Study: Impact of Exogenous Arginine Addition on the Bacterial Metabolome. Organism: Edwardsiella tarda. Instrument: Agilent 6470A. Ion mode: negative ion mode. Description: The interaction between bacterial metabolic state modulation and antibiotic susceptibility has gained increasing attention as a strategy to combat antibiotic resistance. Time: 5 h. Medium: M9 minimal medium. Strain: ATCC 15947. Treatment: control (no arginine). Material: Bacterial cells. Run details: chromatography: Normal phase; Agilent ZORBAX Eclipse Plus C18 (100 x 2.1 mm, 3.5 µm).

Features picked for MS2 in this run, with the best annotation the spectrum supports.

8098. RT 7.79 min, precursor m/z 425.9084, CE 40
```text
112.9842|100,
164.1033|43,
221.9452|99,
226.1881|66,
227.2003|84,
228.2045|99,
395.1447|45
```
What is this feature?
Unassigned.

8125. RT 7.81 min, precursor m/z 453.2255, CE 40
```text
78.9578|6 "O3P-",
112.9843|41,
152.9946|11 "C3H6O5P-",
180.9721|8,
225.1854|100 "C14H25O2-",
226.1876|3,
227.0319|2,
248.9601|15,
285.2429|17 "C17H33O3-",
453.2223|36 "C20H38O9P- (precursor)"
```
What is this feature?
[M-H]- of LPG 14:1, C20H39O9P.

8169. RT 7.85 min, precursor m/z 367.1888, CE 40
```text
78.9578|2,
110.9840|2,
185.0212|2,
199.1699|100 "C12H23O2-",
200.1730|4,
367.1888|12 "C16H32O7P- (precursor)"
```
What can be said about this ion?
Ion C16H32O7P-, likely [M-H]- of C16H33O7P; structure open. Class: Glycerophospholipids.
Candidates for C16H33O7P [M-H]-, with the chance of each: CCCCCCCCCCCC(=O)OCC(O)COP(=O)(O)OC (in silico), p=0.14 | (2-methoxy-3-phosphonooxypropyl) dodecanoate, CCCCCCCCCCCC(=O)OCC(COP(=O)(O)O)OC, p=0.08 | CCCCCCCCCCCC(=O)OC(CO)COP(=O)(O)OC (in silico), p=0.05 | other, p=0.73

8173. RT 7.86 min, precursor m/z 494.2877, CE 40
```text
78.9579|46 "O3P-",
152.9951|43 "C3H6O5P-",
196.0366|23 "C5H11NO5P-",
225.1835|19 "C14H25O2-",
267.2342|14,
279.2322|10 "C18H31O2-",
290.9465|9,
297.2072|10,
297.2431|100 "C18H33O3-",
494.2936|37
```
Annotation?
Ion formula C23H45NO8P-; adduct and structure open. Class: Glycerophospholipids.

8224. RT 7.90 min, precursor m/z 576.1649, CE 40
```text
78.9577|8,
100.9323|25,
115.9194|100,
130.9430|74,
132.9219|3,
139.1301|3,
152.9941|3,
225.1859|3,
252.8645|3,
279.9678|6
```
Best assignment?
Unknown.

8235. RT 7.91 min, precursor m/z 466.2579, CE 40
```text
59.0126|84 "C2H3O2-",
78.9577|29 "O3P-",
140.0106|11 "C2H7NO4P-",
152.9940|3,
196.0371|23 "C5H11NO5P-",
214.0481|11 "C5H13NO6P-",
217.8091|6,
269.2119|100 "C16H29O3-",
270.2141|3,
466.2568|75 "C21H41NO8P- (precursor)"
```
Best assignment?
Ion formula C21H41NO8P-; adduct and structure open. Class: Glycerophospholipids.

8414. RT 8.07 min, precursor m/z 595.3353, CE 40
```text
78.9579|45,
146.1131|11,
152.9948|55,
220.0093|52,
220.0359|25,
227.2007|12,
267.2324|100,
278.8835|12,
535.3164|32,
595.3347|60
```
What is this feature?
Unassigned.

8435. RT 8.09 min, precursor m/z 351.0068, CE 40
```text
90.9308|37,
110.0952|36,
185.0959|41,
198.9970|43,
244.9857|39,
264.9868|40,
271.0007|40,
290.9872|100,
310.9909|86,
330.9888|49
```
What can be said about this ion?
Not annotated.
